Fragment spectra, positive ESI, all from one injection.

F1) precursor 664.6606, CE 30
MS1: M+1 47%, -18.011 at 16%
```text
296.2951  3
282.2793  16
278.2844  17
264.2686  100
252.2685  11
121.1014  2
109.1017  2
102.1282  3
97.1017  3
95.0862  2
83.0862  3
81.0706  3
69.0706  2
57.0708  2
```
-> Fragments are those of a ceramide. Mass fits Cer 18:1;O2/25:0, C43H85NO3, as [M+H]+. Observed at 1602 s.
Peak formulas, by exact mass: 252.2685 C17H34N+ | 264.2686 C18H34N+ | 278.2844 C19H36N+ | 282.2793 C18H36NO+

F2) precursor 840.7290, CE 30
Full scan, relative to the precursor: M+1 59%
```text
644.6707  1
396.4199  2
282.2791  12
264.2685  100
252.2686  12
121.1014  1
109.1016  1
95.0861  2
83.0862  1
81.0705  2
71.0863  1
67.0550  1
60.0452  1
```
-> HexCer 18:1;O2/26:0, C50H97NO8, [M+H]+; hexosylceramide by its class-specific fragments. Double-bond positions are not determined. Observed at 1605 s.
Peak formulas, by exact mass: 252.2686 C17H34N+ | 264.2685 C18H34N+ | 282.2791 C18H36NO+

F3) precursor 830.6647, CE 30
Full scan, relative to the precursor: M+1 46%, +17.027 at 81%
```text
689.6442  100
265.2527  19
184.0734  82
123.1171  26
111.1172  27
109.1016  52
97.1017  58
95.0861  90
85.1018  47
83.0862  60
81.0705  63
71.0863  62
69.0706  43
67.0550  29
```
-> Composition C47H93NO8P+; not identified further. Confidence 0.99. Observed at 1590 s.
Peak formulas, by exact mass: 67.0550 C5H7+ | 69.0706 C5H9+ | 71.0863 C5H11+ | 81.0705 C6H9+ | 83.0862 C6H11+ | 85.1018 C6H13+ | 95.0861 C7H11+ | 97.1017 C7H13+ | 109.1016 C8H13+ | 111.1172 C8H15+ | 123.1171 C9H15+ | 184.0734 C5H15NO4P+ | 265.2527 C18H33O+ | 689.6442 C45H85O4+

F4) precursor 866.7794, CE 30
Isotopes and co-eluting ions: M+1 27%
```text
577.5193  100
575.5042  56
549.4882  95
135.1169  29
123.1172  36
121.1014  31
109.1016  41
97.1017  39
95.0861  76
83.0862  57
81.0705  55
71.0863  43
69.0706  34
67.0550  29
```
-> Composition C53H104NO7+; not identified further. Class: Glycerolipids. Confidence 0.99. Observed at 1591 s.
Peak formulas, by exact mass: 67.0550 C5H7+ | 69.0706 C5H9+ | 71.0863 C5H11+ | 81.0705 C6H9+ | 83.0862 C6H11+ | 95.0861 C7H11+ | 97.1017 C7H13+ | 109.1016 C8H13+ | 121.1014 C9H13+ | 123.1172 C9H15+ | 135.1169 C10H15+ | 549.4882 C35H65O4+ | 577.5193 C37H69O4+

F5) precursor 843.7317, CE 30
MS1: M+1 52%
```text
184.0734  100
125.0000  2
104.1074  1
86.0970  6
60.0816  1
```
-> Level 3: SM 44:1;O2 | C49H99N2O6P | [M+H]+. Observed at 1599 s.
Peak formulas, by exact mass: 86.0970 C5H12N+ | 184.0734 C5H15NO4P+

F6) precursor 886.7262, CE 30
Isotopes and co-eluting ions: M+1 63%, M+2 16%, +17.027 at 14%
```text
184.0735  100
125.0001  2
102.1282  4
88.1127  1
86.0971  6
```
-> PC 43:1, C51H100NO8P, [M+H]+; phosphatidylcholine by its class-specific fragments. Observed at 1599 s.
Peak formulas, by exact mass: 86.0971 C5H12N+ | 102.1282 C6H16N+ | 184.0735 C5H15NO4P+

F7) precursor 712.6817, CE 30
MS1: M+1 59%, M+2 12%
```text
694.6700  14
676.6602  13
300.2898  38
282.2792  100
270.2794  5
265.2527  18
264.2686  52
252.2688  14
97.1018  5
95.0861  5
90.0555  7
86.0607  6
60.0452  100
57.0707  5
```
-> Likely formula C44H89NO5 ([M+H]+, ion C44H90NO5+). Confidence 0.98. Observed at 1593 s.
Peak formulas, by exact mass: 57.0707 C4H9+ | 60.0452 C2H6NO+ | 86.0607 C4H8NO+ | 90.0555 C3H8NO2+ | 95.0861 C7H11+ | 97.1018 C7H13+ | 252.2688 C17H34N+ | 264.2686 C18H34N+ | 265.2527 C18H33O+ | 270.2794 C17H36NO+ | 282.2792 C18H36NO+ | 300.2898 C18H38NO2+ | 676.6602 C44H86NO3+ (2 H2O lost) | 694.6700 C44H88NO4+ (H2O lost)

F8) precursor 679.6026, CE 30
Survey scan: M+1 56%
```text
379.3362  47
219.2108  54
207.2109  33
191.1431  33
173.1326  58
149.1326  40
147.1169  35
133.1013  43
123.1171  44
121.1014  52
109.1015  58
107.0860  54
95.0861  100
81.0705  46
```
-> Tentative composition C46H79O3+. Confidence 0.53. Observed at 1606 s.
Peak formulas, by exact mass: 81.0705 C6H9+ | 95.0861 C7H11+ | 107.0860 C8H11+ | 109.1015 C8H13+ | 121.1014 C9H13+ | 123.1171 C9H15+ | 133.1013 C10H13+ | 147.1169 C11H15+ | 149.1326 C11H17+ | 173.1326 C13H17+ | 191.1431 C13H19O+ | 207.2109 C15H27+ | 219.2108 C16H27+ | 379.3362 C28H43+

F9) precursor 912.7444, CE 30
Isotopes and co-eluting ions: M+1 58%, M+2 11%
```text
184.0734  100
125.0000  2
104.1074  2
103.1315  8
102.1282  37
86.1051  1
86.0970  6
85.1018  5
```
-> Level 4: C53H103NO8P+. Observed at 1595 s.
Peak formulas, by exact mass: 85.1018 C6H13+ | 86.0970 C5H12N+ | 102.1282 C6H16N+ | 184.0734 C5H15NO4P+

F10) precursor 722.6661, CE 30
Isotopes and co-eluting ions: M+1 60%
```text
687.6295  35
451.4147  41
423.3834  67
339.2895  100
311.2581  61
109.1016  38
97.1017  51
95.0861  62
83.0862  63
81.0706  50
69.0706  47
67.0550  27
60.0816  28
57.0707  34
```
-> Composition C45H88NO5+; not identified further. Confidence 1.00. Observed at 1602 s.
Peak formulas, by exact mass: 57.0707 C4H9+ | 67.0550 C5H7+ | 69.0706 C5H9+ | 81.0706 C6H9+ | 83.0862 C6H11+ | 95.0861 C7H11+ | 97.1017 C7H13+ | 109.1016 C8H13+ | 311.2581 C19H35O3+ | 339.2895 C21H39O3+ | 423.3834 C27H51O3+ | 451.4147 C29H55O3+ | 687.6295 C45H83O4+ (H2O + NH3 lost)

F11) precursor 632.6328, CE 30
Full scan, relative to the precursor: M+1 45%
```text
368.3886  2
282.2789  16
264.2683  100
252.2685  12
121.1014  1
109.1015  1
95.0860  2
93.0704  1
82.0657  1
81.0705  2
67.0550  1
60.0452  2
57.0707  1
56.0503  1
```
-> Head-group and chain ions give ceramide: Cer 18:1;O2/24:0, C42H83NO3, [M+H-H2O]+. Observed at 1588 s.
Peak formulas, by exact mass: 252.2685 C17H34N+ | 264.2683 C18H34N+ | 282.2789 C18H36NO+

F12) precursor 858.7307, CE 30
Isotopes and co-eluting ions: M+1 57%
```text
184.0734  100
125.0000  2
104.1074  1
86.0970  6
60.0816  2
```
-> ether phosphatidylcholine; PC O-42:1; C50H100NO7P; [M+H]+. Sum composition; the individual chains are not resolved. Observed at 1609 s.
Peak formulas, by exact mass: 86.0970 C5H12N+ | 184.0734 C5H15NO4P+

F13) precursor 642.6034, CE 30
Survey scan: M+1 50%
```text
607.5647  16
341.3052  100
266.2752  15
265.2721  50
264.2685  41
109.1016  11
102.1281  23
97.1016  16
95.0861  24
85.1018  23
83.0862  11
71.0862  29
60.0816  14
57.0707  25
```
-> Composition C39H80NO5+; not identified further. Confidence 1.00. Observed at 1581 s.
Peak formulas, by exact mass: 57.0707 C4H9+ | 71.0862 C5H11+ | 83.0862 C6H11+ | 85.1018 C6H13+ | 95.0861 C7H11+ | 97.1016 C7H13+ | 109.1016 C8H13+ | 264.2685 C18H34N+ | 341.3052 C21H41O3+ | 607.5647 C39H75O4+ (H2O + NH3 lost)

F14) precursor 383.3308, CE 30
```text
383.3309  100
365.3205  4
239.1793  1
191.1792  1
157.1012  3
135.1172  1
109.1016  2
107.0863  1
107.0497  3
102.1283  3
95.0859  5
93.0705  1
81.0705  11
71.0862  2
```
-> Composition C27H43O+; not identified further. Confidence 1.00. Observed at 1588 s.
Peak formulas, by exact mass: 71.0862 C5H11+ | 81.0705 C6H9+ | 93.0705 C7H9+ | 95.0859 C7H11+ | 107.0497 C7H7O+ | 107.0863 C8H11+ | 109.1016 C8H13+ | 135.1172 C10H15+ | 157.1012 C12H13+ | 191.1792 C14H23+ | 239.1793 C18H23+ | 365.3205 C27H41+ (H2O lost) | 383.3309 precursor

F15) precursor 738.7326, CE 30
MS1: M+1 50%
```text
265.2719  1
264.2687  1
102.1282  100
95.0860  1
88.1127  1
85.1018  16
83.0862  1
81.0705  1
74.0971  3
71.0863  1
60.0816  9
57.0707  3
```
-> Level 4: C47H96NO4+. Observed at 1606 s.
Peak formulas, by exact mass: 85.1018 C6H13+

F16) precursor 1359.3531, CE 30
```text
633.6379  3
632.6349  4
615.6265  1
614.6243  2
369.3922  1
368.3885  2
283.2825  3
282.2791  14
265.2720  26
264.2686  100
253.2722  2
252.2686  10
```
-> No confident match or formula. Observed at 1591 s.

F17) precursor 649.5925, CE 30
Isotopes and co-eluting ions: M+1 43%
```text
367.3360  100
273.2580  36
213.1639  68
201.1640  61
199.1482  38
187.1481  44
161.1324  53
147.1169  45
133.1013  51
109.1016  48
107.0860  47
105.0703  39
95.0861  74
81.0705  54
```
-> Tentative composition C45H77O2+. Confidence 0.76. Observed at 1584 s.
Peak formulas, by exact mass: 81.0705 C6H9+ | 95.0861 C7H11+ | 105.0703 C8H9+ | 107.0860 C8H11+ | 109.1016 C8H13+ | 133.1013 C10H13+ | 147.1169 C11H15+ | 161.1324 C12H17+ | 187.1481 C14H19+ | 199.1482 C15H19+ | 201.1640 C15H21+ | 213.1639 C16H21+ | 273.2580 C20H33+ | 367.3360 C27H43+

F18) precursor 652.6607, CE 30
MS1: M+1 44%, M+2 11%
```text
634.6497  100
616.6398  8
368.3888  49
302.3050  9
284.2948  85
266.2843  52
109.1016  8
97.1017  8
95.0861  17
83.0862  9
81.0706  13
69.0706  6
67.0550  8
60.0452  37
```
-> Lipid Cer 42:0;O2 (C42H85NO3, [M+H]+), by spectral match. Observed at 1609 s.
Peak formulas, by exact mass: 95.0861 C7H11+ | 97.1017 C7H13+ | 109.1016 C8H13+ | 266.2843 C18H36N+ | 284.2948 C18H38NO+ | 302.3050 C18H40NO2+ | 368.3888 C24H50NO+ | 616.6398 C42H82NO+ (2 H2O lost) | 634.6497 C42H84NO2+ (H2O lost)

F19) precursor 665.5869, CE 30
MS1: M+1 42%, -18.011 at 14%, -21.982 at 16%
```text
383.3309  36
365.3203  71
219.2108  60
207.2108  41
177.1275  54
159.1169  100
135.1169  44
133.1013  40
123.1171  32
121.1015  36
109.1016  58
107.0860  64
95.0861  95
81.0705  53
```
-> Likely formula C45H76O3 ([M+H]+, ion C45H77O3+). Confidence 0.83. Observed at 1581 s.
Peak formulas, by exact mass: 81.0705 C6H9+ | 95.0861 C7H11+ | 107.0860 C8H11+ | 109.1016 C8H13+ | 121.1015 C9H13+ | 123.1171 C9H15+ | 133.1013 C10H13+ | 135.1169 C10H15+ | 159.1169 C12H15+ | 177.1275 C12H17O+ | 207.2108 C15H27+ | 219.2108 C16H27+ | 365.3203 C27H41+ | 383.3309 C27H43O+

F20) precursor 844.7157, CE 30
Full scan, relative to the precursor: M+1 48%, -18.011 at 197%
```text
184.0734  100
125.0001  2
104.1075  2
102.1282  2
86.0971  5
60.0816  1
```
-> Level 3: PC O-41:1 | C49H98NO7P | [M+H]+. Observed at 1585 s.
Peak formulas, by exact mass: 86.0971 C5H12N+ | 184.0734 C5H15NO4P+

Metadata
Organism or sample type: Homo sapiens
Mass spectrometer: Thermo Q Exactive Orbitrap
Sample metadata: material: pancreatic cancer cells; strain: MiaPaCa-2; extract: methanol/MTBE/water lipid extraction (upper MTBE phase); chromatography: Reversed phase; Cadenza CD-C18 HPLC column (3.0 μm) 2.0 mm i.d. x 150 mm length (Imtakt, CD025)
Project: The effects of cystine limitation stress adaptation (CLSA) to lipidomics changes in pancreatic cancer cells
